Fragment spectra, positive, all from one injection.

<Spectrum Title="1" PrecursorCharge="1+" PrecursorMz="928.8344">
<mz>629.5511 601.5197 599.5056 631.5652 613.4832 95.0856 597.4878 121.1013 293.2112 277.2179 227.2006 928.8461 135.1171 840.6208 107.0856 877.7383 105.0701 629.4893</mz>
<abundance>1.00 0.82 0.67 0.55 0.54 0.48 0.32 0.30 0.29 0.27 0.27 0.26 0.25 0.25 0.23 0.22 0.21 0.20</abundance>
<ann>"C41H73O4+" "C39H69O4+" "C39H67O4+" "C41H75O4+" "" "C7H11+" "" "C9H13+" "C18H29O3+" "" "C14H27O2+" "" "C10H15+" "" "C8H11+" "" "C8H9+" ""</ann>
</Spectrum>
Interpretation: [M+NH4]+ of TG 56:4, C59H106O6 (rule-based lipid annotation). Only the total of carbons and double bonds is known. RT 14.5 min. Collision energy 35.

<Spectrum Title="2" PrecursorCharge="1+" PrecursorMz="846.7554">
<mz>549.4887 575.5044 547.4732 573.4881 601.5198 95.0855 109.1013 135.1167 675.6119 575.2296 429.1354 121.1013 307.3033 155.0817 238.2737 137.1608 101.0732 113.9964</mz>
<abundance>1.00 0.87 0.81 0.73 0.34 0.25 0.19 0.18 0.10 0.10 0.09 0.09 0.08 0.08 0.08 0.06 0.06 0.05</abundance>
<ann>"C35H65O4+" "C37H67O4+" "C35H63O4+" "C37H65O4+" "C39H69O4+" "C7H11+" "C8H13+" "C10H15+" "" "" "" "C9H13+" "" "" "" "" "" ""</ann>
</Spectrum>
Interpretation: [M+NH4]+ of TG 50:3, C53H96O6 (rule-based lipid annotation). RT 14.4 min. Collision energy 35.

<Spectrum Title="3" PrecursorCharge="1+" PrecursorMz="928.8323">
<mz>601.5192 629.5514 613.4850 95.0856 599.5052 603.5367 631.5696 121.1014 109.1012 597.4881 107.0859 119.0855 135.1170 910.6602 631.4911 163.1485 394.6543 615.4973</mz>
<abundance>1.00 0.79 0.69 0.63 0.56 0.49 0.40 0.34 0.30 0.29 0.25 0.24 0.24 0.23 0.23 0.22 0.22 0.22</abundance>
<ann>"C39H69O4+" "C41H73O4+" "" "C7H11+" "C39H67O4+" "C39H71O4+" "" "C9H13+" "C8H13+" "" "C8H11+" "C9H11+" "C10H15+" "" "C39H67O6+" "C12H19+" "" "C39H67O5+"</ann>
</Spectrum>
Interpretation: Lipid: TG 56:4 (C59H106O6, [M+NH4]+). RT 14.4 min. Collision energy 35.

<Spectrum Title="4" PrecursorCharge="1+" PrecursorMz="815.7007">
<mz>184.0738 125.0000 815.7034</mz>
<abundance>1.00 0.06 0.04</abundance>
<ann>"C5H15NO4P+" "C2H6O4P+" "precursor"</ann>
</Spectrum>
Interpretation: C47H96N2O6P+; most likely C47H95N2O6P as [M+H]+. No structure assigned. Likely class: Sphingolipids. (p = 0.95). RT 14.5 min. Collision energy 35.

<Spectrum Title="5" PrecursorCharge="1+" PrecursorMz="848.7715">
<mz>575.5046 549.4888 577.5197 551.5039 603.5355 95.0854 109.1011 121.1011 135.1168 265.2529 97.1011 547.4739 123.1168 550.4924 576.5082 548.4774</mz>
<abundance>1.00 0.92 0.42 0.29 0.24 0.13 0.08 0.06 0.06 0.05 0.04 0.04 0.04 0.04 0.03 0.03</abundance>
<ann>"C37H67O4+" "C35H65O4+" "C37H69O4+" "C35H67O4+" "C39H71O4+" "C7H11+" "C8H13+" "C9H13+" "C10H15+" "C18H33O+" "C7H13+" "C35H63O4+" "C9H15+" "" "" ""</ann>
</Spectrum>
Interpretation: [M+NH4]+ of TG 50:2, C53H98O6 (rule-based lipid annotation). RT 14.4 min. Collision energy 35.

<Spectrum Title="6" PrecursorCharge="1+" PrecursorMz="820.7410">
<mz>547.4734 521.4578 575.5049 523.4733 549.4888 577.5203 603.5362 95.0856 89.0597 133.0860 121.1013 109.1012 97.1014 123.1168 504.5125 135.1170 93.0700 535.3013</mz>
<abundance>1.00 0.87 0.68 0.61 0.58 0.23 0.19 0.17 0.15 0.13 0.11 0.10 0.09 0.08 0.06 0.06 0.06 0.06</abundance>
<ann>"C35H63O4+" "C33H61O4+" "C37H67O4+" "C33H63O4+" "C35H65O4+" "C37H69O4+" "C39H71O4+" "C7H11+" "" "" "C9H13+" "C8H13+" "C7H13+" "C9H15+" "C34H66NO+" "C10H15+" "C7H9+" ""</ann>
</Spectrum>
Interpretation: triacylglycerol; TG 48:2; C51H94O6; [M+NH4]+. RT 14.5 min. Collision energy 35.

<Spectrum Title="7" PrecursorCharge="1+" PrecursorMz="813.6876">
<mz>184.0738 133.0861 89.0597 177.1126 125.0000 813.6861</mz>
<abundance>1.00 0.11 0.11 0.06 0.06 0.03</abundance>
<ann>"C5H15NO4P+" "" "" "" "C2H6O4P+" "precursor"</ann>
</Spectrum>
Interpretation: [M+H]+ of SM 42:2;O2, C47H93N2O6P. (p = 0.98). RT 14.6 min. Collision energy 35.

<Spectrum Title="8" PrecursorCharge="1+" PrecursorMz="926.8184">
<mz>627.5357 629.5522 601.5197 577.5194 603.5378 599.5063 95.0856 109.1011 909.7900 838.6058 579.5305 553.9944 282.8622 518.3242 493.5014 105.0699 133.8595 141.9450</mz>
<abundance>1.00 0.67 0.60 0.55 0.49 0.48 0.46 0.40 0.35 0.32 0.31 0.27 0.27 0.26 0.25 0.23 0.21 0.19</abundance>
<ann>"C41H71O4+" "C41H73O4+" "C39H69O4+" "C37H69O4+" "" "" "C7H11+" "C8H13+" "C59H105O6+" "" "" "" "" "" "" "C8H9+" "" ""</ann>
</Spectrum>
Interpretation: Tentative composition C59H108NO6+. RT 14.4 min. Collision energy 35.

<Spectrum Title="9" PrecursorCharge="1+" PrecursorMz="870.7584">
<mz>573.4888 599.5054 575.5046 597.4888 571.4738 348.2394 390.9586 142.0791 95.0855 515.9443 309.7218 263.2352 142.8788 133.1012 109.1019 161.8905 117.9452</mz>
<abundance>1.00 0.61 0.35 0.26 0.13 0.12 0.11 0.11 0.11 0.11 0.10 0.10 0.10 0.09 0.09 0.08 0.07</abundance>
<ann>"C37H65O4+" "C39H67O4+" "C37H67O4+" "C39H65O4+" "C37H63O4+" "C17H34NO6+" "" "" "C7H11+" "" "" "" "" "" "C8H13+" "" ""</ann>
</Spectrum>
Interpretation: C55H100NO6+; most likely C55H96O6 as [M+NH4]+. No structure assigned. Likely class: Glycerolipids. (p = 0.92). RT 14.4 min. Collision energy 35.

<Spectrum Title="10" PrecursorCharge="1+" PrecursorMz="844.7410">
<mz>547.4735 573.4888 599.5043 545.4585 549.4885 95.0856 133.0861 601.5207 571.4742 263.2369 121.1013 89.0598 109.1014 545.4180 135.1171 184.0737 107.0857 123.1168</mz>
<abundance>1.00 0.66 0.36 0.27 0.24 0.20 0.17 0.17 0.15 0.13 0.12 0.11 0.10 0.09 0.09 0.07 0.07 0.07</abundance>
<ann>"C35H63O4+" "C37H65O4+" "C39H67O4+" "C35H61O4+" "C35H65O4+" "C7H11+" "" "C39H69O4+" "C37H63O4+" "C18H31O+" "C9H13+" "" "C8H13+" "" "C10H15+" "" "C8H11+" "C9H15+"</ann>
</Spectrum>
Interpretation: C53H98NO6+; most likely C53H94O6 as [M+NH4]+. No structure assigned. Likely class: Glycerolipids. (p = 0.94). RT 14.5 min. Collision energy 35.

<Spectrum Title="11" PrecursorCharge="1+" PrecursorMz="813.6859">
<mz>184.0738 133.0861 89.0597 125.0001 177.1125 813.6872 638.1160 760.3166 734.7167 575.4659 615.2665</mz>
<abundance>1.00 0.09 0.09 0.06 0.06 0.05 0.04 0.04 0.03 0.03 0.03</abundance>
<ann>"C5H15NO4P+" "" "" "C2H6O4P+" "" "precursor" "" "" "" "" ""</ann>
</Spectrum>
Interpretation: Level 3: SM 42:2;O2 | C47H93N2O6P | [M+H]+. RT 14.4 min. Collision energy 35.

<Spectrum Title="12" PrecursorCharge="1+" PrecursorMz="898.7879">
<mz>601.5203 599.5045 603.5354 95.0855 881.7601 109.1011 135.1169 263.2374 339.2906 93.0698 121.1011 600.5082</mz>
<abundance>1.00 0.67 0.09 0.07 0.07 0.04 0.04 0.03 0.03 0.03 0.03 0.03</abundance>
<ann>"C39H69O4+" "" "C39H71O4+" "C7H11+" "C55H102NaO6+" "" "" "" "" "" "" ""</ann>
</Spectrum>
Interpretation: Ion formula C55H105NNaO6+; adduct and structure open. Another ion of the same compound would help confirm this. (p = 0.94). RT 14.5 min. Collision energy 35.

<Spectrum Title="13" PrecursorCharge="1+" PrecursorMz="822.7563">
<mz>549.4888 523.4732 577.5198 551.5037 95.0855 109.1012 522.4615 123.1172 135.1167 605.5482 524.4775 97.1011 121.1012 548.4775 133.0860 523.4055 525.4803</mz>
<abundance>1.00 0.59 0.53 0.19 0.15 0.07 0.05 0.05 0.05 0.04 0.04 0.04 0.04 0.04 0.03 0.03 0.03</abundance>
<ann>"C35H65O4+" "C33H63O4+" "C37H69O4+" "C35H67O4+" "C7H11+" "C8H13+" "" "C9H15+" "C10H15+" "" "" "" "" "" "" "" ""</ann>
</Spectrum>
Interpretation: Lipid: TG 48:1 (C51H96O6, [M+NH4]+). RT 14.4 min. Collision energy 35.

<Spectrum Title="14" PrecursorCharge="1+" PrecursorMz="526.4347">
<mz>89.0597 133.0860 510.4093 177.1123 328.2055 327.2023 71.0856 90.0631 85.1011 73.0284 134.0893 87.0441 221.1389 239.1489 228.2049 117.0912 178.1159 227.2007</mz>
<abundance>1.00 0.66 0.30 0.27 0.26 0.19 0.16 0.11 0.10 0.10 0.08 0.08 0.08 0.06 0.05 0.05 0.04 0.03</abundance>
<ann>"" "" "" "" "" "C14H31O8+" "C5H11+" "" "C6H13+" "C3H5O2+" "" "C4H7O2+" "" "C10H23O6+" "" "C6H13O2+" "" ""</ann>
</Spectrum>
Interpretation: C27H60NO8+; most likely C27H56O8 as [M+NH4]+. No structure assigned. Likely class: Organooxygen compounds. (p = 0.93). RT 14.4 min. Collision energy 35.
Ranked candidates for C27H56O8 [M+NH4]+: CCCCCCCCCCCCCOCCOCCOCCOCCOCCOCCOCCO, p=0.19; CCCCCCCCCCCC(C)OCCOCCOCCOCCOCCOCCOCCO (in silico), p=0.10; other, p=0.71

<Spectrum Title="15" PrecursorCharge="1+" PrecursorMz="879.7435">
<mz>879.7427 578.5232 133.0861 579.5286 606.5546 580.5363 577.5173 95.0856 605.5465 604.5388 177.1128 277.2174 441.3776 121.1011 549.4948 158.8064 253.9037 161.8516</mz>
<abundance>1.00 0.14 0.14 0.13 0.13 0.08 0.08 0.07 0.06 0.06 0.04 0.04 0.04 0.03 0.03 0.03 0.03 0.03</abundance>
<ann>"precursor" "" "" "" "" "" "" "C7H11+" "C37H74NaO4+" "" "" "C18H29O2+" "" "C9H13+" "" "" "" ""</ann>
</Spectrum>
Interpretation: Tentative composition C55H100NaO6+. RT 14.5 min. Collision energy 35.

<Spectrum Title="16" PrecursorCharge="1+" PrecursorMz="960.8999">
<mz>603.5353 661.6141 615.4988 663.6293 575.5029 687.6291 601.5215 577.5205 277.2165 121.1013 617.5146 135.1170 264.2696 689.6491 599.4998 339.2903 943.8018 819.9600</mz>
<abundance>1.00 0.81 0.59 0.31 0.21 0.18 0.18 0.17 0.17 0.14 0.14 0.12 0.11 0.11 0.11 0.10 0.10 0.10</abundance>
<ann>"C39H71O4+" "C43H81O4+" "" "C43H83O4+" "C37H67O4+" "C45H83O4+" "" "C37H69O4+" "C18H29O2+" "C9H13+" "" "C10H15+" "C18H34N+" "" "" "C21H39O3+" "" ""</ann>
</Spectrum>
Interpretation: Tentative composition C61H118NO6+. RT 14.3 min. Collision energy 35.

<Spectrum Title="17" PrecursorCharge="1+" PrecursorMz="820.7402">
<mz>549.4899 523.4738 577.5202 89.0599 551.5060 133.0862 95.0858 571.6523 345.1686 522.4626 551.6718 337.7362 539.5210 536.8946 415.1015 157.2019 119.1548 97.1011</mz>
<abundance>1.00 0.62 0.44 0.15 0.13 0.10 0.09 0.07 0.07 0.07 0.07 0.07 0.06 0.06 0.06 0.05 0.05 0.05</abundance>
<ann>"C35H65O4+" "C33H63O4+" "C37H69O4+" "" "" "" "C7H11+" "" "" "" "" "" "" "" "" "" "" "C7H13+"</ann>
</Spectrum>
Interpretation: Tentative composition C51H98NO6+. RT 14.5 min. Collision energy 35.

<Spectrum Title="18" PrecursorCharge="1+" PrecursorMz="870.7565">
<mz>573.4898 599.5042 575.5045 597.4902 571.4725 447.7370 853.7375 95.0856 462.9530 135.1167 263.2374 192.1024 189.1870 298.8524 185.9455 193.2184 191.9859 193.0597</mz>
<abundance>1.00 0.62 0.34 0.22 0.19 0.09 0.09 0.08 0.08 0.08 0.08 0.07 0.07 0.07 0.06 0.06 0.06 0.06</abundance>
<ann>"C37H65O4+" "C39H67O4+" "C37H67O4+" "C39H65O4+" "C37H63O4+" "" "" "C7H11+" "" "C10H15+" "C18H31O+" "C11H14NO2+" "" "" "" "" "" ""</ann>
</Spectrum>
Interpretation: C55H100NO6+; most likely C55H96O6 as [M+NH4]+. No structure assigned. Likely class: Glycerolipids. (p = 0.95). RT 14.4 min. Collision energy 35.

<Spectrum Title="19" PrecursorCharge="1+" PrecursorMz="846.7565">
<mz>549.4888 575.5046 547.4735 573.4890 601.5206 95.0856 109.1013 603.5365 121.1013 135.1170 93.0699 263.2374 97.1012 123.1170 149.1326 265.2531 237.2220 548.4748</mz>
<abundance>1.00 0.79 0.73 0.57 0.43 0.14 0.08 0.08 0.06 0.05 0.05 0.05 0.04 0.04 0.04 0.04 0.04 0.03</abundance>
<ann>"C35H65O4+" "C37H67O4+" "C35H63O4+" "C37H65O4+" "C39H69O4+" "C7H11+" "C8H13+" "C39H71O4+" "C9H13+" "C10H15+" "C7H9+" "C18H31O+" "C7H13+" "C9H15+" "" "" "" ""</ann>
</Spectrum>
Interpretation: Lipid: TG 50:3 (C53H96O6, [M+NH4]+). RT 14.3 min. Collision energy 35.

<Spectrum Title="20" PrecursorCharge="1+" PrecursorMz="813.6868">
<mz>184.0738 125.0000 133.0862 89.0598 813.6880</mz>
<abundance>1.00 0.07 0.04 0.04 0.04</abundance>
<ann>"C5H15NO4P+" "C2H6O4P+" "" "" "precursor"</ann>
</Spectrum>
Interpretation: C47H94N2O6P+; most likely C47H93N2O6P as [M+H]+. No structure assigned. Likely class: Sphingolipids. (p = 0.95). RT 14.4 min. Collision energy 35.

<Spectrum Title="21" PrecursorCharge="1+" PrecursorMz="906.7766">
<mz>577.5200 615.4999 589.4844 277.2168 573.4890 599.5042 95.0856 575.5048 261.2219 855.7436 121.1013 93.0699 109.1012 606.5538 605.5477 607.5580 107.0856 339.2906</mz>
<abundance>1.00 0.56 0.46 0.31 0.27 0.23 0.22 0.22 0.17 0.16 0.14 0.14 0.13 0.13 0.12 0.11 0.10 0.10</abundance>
<ann>"C37H69O4+" "" "C37H65O5+" "C18H29O2+" "C37H65O4+" "" "" "" "C18H29O+" "" "C9H13+" "" "C8H13+" "" "" "" "C8H11+" "C21H39O3+"</ann>
</Spectrum>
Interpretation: C55H100O8, [M+NH4]+: TG 52:3;O2 or an isomer (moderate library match). (triacylglycerol). RT 14.5 min. Collision energy 35.

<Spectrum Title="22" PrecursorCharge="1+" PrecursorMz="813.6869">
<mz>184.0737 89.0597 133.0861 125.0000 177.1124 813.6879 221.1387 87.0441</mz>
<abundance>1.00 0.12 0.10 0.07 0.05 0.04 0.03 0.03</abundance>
<ann>"C5H15NO4P+" "" "" "C2H6O4P+" "" "precursor" "" ""</ann>
</Spectrum>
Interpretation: [M+H]+ of SM 42:2;O2, C47H93N2O6P. (p = 0.98). RT 14.5 min. Collision energy 35.

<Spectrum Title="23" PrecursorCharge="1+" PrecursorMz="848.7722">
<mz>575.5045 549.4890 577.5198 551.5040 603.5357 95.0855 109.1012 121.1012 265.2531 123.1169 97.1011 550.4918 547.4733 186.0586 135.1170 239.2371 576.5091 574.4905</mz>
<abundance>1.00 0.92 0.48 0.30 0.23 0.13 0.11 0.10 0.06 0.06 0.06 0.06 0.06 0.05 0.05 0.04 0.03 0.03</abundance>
<ann>"C37H67O4+" "C35H65O4+" "C37H69O4+" "C35H67O4+" "C39H71O4+" "C7H11+" "C8H13+" "C9H13+" "C18H33O+" "C9H15+" "C7H13+" "" "C35H63O4+" "" "C10H15+" "" "" ""</ann>
</Spectrum>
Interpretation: [M+NH4]+ of TG 50:2, C53H98O6 (rule-based lipid annotation). Sum composition; the individual chains are not resolved. RT 14.5 min. Collision energy 35.

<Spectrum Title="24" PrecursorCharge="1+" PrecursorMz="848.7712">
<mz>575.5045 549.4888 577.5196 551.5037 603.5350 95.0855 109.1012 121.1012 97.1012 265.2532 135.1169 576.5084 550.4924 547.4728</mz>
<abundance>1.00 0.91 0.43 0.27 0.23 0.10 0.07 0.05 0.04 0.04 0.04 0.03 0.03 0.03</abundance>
<ann>"C37H67O4+" "C35H65O4+" "C37H69O4+" "C35H67O4+" "C39H71O4+" "C7H11+" "C8H13+" "C9H13+" "" "" "" "" "" ""</ann>
</Spectrum>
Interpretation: [M+NH4]+ of TG 50:2, C53H98O6 (rule-based lipid annotation). RT 14.4 min. Collision energy 35.

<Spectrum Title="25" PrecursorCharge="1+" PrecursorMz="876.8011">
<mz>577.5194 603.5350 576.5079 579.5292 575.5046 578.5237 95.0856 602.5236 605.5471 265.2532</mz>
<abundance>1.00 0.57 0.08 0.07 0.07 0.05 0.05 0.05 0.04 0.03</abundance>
<ann>"C37H69O4+" "C39H71O4+" "" "" "C37H67O4+" "" "C7H11+" "" "" ""</ann>
</Spectrum>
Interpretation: [M+NH4]+ of TG 52:2, C55H102O6 (rule-based lipid annotation). RT 14.4 min. Collision energy 35.

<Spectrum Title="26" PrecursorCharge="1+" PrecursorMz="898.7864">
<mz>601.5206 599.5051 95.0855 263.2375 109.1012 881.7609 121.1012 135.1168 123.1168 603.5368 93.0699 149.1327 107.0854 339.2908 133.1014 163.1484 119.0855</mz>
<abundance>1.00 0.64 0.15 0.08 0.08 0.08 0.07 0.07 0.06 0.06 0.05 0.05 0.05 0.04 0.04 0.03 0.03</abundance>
<ann>"C39H69O4+" "" "C7H11+" "C18H31O+" "C8H13+" "C55H102NaO6+" "C9H13+" "C10H15+" "C9H15+" "C39H71O4+" "C7H9+" "C11H17+" "C8H11+" "C21H39O3+" "" "" ""</ann>
</Spectrum>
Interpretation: Ion formula C55H105NNaO6+; adduct and structure open. Another ion of the same compound would help confirm this. (p = 0.98). RT 14.4 min. Collision energy 35.

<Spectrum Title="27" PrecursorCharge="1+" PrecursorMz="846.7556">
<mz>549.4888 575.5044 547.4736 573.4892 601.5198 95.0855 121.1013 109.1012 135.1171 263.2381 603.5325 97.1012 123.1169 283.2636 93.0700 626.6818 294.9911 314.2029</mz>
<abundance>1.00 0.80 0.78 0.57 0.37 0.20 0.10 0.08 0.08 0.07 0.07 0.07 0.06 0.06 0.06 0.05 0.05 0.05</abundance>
<ann>"C35H65O4+" "C37H67O4+" "C35H63O4+" "C37H65O4+" "C39H69O4+" "C7H11+" "C9H13+" "C8H13+" "C10H15+" "C18H31O+" "" "C7H13+" "C9H15+" "C18H35O2+" "C7H9+" "" "" ""</ann>
</Spectrum>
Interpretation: [M+NH4]+ of TG 50:3, C53H96O6 (rule-based lipid annotation). RT 14.5 min. Collision energy 35.

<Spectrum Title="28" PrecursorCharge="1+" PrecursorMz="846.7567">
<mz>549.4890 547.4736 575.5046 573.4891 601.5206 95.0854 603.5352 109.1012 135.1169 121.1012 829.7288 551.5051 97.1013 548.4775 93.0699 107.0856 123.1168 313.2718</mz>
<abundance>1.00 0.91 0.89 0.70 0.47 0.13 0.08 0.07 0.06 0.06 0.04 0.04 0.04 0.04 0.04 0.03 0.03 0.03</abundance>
<ann>"C35H65O4+" "C35H63O4+" "C37H67O4+" "C37H65O4+" "C39H69O4+" "C7H11+" "C39H71O4+" "C8H13+" "C10H15+" "C9H13+" "C53H97O6+" "C35H67O4+" "C7H13+" "" "" "" "" ""</ann>
</Spectrum>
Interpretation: triacylglycerol; TG 50:3; C53H96O6; [M+NH4]+. Sum composition; the individual chains are not resolved. RT 14.5 min. Collision energy 35.

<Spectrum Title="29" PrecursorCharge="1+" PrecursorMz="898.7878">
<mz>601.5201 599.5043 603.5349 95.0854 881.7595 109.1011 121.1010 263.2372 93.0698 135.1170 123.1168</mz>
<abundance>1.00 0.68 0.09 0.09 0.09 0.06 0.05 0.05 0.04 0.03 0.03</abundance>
<ann>"C39H69O4+" "" "" "C7H11+" "C55H102NaO6+" "C8H13+" "C9H13+" "C18H31O+" "C7H9+" "" ""</ann>
</Spectrum>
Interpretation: Ion formula C55H105NNaO6+; adduct and structure open. Another ion of the same compound would help confirm this. (p = 0.95). RT 14.4 min. Collision energy 35.

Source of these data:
Organism: Homo sapiens
Acquired on: Obitrap ID-X Tribrid
Study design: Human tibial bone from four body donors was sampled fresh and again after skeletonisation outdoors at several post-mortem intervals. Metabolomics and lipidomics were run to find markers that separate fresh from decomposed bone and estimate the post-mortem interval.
Clinical group: deceased body donor
Material: tibial bone
Decomposition stage: Fresh
Time: 2-10 days (fresh, pre-placement)
Method: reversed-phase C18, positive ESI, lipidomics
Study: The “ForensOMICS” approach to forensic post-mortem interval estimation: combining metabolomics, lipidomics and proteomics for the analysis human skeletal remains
